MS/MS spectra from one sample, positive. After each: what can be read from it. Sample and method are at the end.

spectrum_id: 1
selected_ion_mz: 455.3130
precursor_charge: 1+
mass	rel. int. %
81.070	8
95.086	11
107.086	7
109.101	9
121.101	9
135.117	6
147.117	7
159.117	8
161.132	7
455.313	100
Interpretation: Assigned ions: 159.117 C12H15+, 121.101 C9H13+, 109.101 C8H13+, 107.086 C8H11+, 95.086 C7H11+, 81.070 C6H9+. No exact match. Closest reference: enoxolone, CC1(C(=O)O)CCC2(C)CCC3(C)C(=CC(=O)C4C5(C)CCC(O)C(C)(C)C5CCC43C)C2C1 ([M+H-H2O]+ 453.3363), shifted by +1.9793 (+O -CH2). That gives C29H43O4+. The scaffold is a hypothesis. RT = 4.6 min

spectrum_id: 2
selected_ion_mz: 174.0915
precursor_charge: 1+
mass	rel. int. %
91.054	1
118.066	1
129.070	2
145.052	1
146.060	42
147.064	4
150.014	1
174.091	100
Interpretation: Main product ions: 146.060 C9H8NO+, 129.070 C10H9+. Ion C11H12NO+, likely [M+H]+ of C11H11NO; structure open. RT = 2.9 min

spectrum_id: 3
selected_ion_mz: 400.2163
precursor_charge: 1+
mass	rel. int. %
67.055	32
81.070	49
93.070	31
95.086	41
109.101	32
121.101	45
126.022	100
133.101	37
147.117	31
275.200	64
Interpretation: Peaks explained: 275.200 C18H27O2+, 126.022 C2H8NO3S+, 121.101 C9H13+, 81.070 C6H9+. Ion C20H34NO5S+; neutral C20H33NO5S, RDBE 5; structure open. RT = 4.5 min

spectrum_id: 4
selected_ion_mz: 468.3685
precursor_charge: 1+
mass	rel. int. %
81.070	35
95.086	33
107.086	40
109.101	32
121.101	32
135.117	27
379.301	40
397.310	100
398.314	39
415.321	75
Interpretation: Fragments: 415.321 C27H43O3+, 397.310 C27H41O2+, 379.301 C27H39O+, 107.086 C8H11+. Ion C27H50NO5+, likely [M+NH4]+ of C27H46O5; structure open. Class: Steroids and steroid derivatives. RT = 4.5 min

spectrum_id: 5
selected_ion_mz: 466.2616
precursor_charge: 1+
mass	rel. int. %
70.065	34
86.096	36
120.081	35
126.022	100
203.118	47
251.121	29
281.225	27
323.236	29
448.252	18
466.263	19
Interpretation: Peaks explained: 323.236 C23H31O+, 281.225 C21H29+, 126.022 C2H8NO3S+, 120.081 C8H10N+, 86.096 C5H12N+, 70.065 C4H8N+. The ion is C25H40NO5S+. Class: Steroids and steroid derivatives. RT = 2.9 min

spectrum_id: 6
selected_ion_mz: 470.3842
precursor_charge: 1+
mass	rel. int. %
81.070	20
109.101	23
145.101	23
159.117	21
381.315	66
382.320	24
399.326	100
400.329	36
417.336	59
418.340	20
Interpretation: Fragment formulas: 399.326 C27H43O2+, 381.315 C27H41O+. Ion C27H52NO5+, likely [M+NH4]+ of C27H48O5; structure open. Class: Steroids and steroid derivatives. RT = 4.5 min.
Chance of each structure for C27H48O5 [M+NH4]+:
- 5beta-Bufol, CC(CCCC(C)(O)CO)C1CCC2C3C(O)CC4CC(O)CCC4(C)C3CC(O)C12C (0.14)
- 5b-Cholestane-3a,7a,12a,24,25-pentol, CC(CCC(O)C(C)(C)O)C1CCC2C3C(O)CC4CC(O)CCC4(C)C3CC(O)C12C (0.08)
- 5b-Cholestane-3a,7a,12a,23R,25-pentol, CC(CC(O)CC(C)(C)O)C1CCC2C3C(O)CC4CC(O)CCC4(C)C3CC(O)C12C (0.05)
- 5beta-cholestane-3alpha,7alpha,12alpha,24,26-pentol, CC(CO)C(O)CCC(C)C1CCC2C3C(O)CC4CC(O)CCC4(C)C3CC(O)C12C (0.04)
- not listed (0.69)

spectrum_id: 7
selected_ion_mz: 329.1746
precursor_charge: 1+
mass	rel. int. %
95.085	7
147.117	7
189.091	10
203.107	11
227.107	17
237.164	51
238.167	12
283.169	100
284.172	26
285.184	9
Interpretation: Assigned ions: 283.169 C19H23O2+, 237.164 C18H21+, 227.107 C15H15O2+, 189.091 C12H13O2+. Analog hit: Gibberellin A12 | C=C1CC23CC1CCC2C1(C)CCCC(C)(C(=O)O)C1C3C(=O)O | [M+H]+ | delta -4.0313 | -H4. So [M+H]+ of C20H24O4. The formula is firmer than the structure. RT = 3.9 min

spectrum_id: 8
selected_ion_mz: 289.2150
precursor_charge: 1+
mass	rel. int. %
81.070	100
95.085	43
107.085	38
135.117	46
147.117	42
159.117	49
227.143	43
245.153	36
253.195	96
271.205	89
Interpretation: Losses: H2O (water) to 271.205, H4O2 (two waters) to 253.195. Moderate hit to androstanedione, CC12CCC3C(CCC4CC(=O)CCC43C)C1CCC2=O; C19H28O2 as [M+H]+. The formula is firmer than the structure. Could also be Dehydroepiandrosterone (CC12CCC3C(CC=C4CC(O)CCC43C)C1CCC2=O). Compound class: Lipids and lipid-like molecules > Steroids and steroid derivatives. RT = 2.9 min

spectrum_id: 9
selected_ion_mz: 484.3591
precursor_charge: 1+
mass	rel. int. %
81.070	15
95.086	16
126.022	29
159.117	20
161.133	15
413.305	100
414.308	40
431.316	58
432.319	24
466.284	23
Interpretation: Fragments: 159.117 C12H15+, 126.022 C2H8NO3S+, 95.086 C7H11+. Best formula C26H46N2O3S as [M+NH4]+; not identified further. RT = 4.4 min

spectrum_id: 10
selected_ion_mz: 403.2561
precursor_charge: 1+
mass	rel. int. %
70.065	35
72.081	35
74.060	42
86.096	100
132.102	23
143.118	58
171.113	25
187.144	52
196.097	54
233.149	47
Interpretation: Ion C18H35N4O6+, likely [M+H]+ of C18H34N4O6; structure open. RT = 2.4 min

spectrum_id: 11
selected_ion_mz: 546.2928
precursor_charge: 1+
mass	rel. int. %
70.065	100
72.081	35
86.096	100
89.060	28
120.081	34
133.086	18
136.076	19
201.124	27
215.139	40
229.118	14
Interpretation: Peaks explained: 215.139 C10H19N2O3+, 201.124 C9H17N2O3+, 120.081 C8H10N+, 86.096 C5H12N+, 72.081 C4H10N+, 70.065 C4H8N+. Ion C27H40N5O7+, likely [M+H]+ of C27H39N5O7; structure open. Class: Polypeptides. RT = 2.5 min.
Chance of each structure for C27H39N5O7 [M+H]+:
- CC(C)C(NC(=O)C1CCCN1C(=O)C(CO)NC(=O)C1CCCN1C(=O)C(N)Cc1ccccc1)C(=O)O (in silico) (0.22)
- not listed (0.78)

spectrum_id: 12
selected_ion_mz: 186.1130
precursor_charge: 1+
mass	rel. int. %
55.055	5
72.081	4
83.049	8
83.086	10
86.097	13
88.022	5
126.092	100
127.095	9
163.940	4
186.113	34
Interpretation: Main product ions: 126.092 C7H12NO+, 83.049 C5H7O+, 72.081 C4H10N+, 55.055 C4H7+. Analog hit: Levetiracetam acid | CCC(C(=O)O)N1CCCC1=O | [M+H]+ | delta +14.0157 | +CH2. Ion C9H16NO3+, neutral C9H15NO3. The formula is firmer than the structure. RT = 2.3 min

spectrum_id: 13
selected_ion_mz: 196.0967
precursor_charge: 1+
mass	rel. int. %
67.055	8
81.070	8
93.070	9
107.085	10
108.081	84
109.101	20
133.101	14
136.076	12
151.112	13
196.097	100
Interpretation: Assigned ions: 136.076 C8H10NO+, 109.101 C8H13+, 108.081 C7H10N+, 107.085 C8H11+, 93.070 C7H9+, 81.070 C6H9+. The ion is C10H14NO3+. RT = 2.7 min

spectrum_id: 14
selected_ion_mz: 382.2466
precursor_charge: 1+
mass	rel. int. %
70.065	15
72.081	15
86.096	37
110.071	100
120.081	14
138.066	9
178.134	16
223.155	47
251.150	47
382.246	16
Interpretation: Fragments: 251.150 C12H19N4O2+, 110.071 C5H8N3+. Level 3: related to the [M+H]+ ion of Histidinyl-Leucine, CC(C)CC(NC(=O)C(N)Cc1c[nH]cn1)C(=O)O, with +C6H11NO (+113.0841 Da). Ion C18H32N5O4+, neutral C18H31N5O4. Probably a leucine or isoleucine residue added; the site is not known. The link is tentative. RT = 2.2 min

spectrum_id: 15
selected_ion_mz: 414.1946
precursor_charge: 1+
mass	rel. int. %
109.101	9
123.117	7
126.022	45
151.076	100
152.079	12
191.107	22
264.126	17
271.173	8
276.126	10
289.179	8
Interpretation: Ion C20H32NO6S+, likely [M+H]+ of C20H31NO6S; structure open. Class: Benzopyrans. RT = 3.5 min.
Chance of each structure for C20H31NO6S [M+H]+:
- Cc1c(O)cc2c(c1C)OC(C)(CCCC(C)C(=O)NCCS(=O)(=O)O)CC2 (in silico) (0.19)
- not listed (0.81)

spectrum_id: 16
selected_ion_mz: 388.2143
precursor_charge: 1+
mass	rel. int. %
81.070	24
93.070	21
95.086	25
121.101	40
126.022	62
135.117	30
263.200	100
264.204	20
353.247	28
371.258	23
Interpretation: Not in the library, but it fragments like FA 18:3 amide of taurine offset by +1.9793 = +O -CH2. Ion C19H34NO5S+, neutral C19H33NO5S. The link is tentative. RT = 4.5 min

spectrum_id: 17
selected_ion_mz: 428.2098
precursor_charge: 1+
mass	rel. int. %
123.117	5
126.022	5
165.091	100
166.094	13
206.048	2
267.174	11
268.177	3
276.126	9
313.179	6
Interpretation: Peaks explained: 276.126 C12H22NO4S+, 267.174 C19H23O+, 165.091 C10H13O2+. The ion is C21H34NO6S+. RT = 3.6 min

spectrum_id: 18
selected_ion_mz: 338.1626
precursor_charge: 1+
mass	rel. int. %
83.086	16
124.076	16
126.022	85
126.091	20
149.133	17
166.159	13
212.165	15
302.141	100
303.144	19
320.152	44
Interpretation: Assigned ions: 320.152 C14H26NO5S+, 302.141 C14H24NO4S+, 149.133 C11H17+, 126.091 C7H12NO+, 126.022 C2H8NO3S+, 124.076 C7H10NO+. Ion C14H28NO6S+, likely [M+H]+ of C14H27NO6S; structure open. RT = 3.1 min.
Chance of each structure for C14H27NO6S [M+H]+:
- O=C(O)CCCCCCCCCCC(=O)NCCS(=O)(=O)O (in silico) (0.18)
- not listed (0.82)

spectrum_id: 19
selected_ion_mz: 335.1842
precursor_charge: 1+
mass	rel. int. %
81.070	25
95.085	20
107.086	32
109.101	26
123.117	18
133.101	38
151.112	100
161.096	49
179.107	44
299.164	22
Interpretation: Main product ions: 179.107 C11H15O2+, 161.096 C11H13O+, 151.112 C10H15O+, 133.101 C10H13+, 109.101 C8H13+, 107.086 C8H11+. The ion is C19H27O5+. RT = 4.2 min

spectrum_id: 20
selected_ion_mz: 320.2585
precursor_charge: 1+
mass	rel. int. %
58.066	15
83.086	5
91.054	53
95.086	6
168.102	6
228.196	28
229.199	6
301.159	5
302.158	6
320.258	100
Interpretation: Fragments: 228.196 C13H26NO2+, 168.102 C9H14NO2+, 91.054 C7H7+, 58.066 C3H8N+. Ion C20H34NO2+, likely [M]+ of C20H34NO2; structure open. RT = 3.6 min.
Chance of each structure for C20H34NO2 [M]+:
- C[N+](C)(CCCCCCCCCCC(=O)O)Cc1ccccc1 (in silico) (0.17)
- not listed (0.83)

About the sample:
Organism or sample type: Mus musculus
Instrument: Q-Exactive
Preparation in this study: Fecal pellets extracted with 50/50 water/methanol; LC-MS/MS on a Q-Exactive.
This injection: medium: high-fat diet; time: collection 2; extract: 50/50 water/methanol; setting: On counter; cage: 8; genotype: LDLR knockout; dose: 6 weeks; latitude and longitude as deposited: 32.84 N, 117.26 W; material: feces; treatment: room air control
Title: Mouse Fecal Metabolites
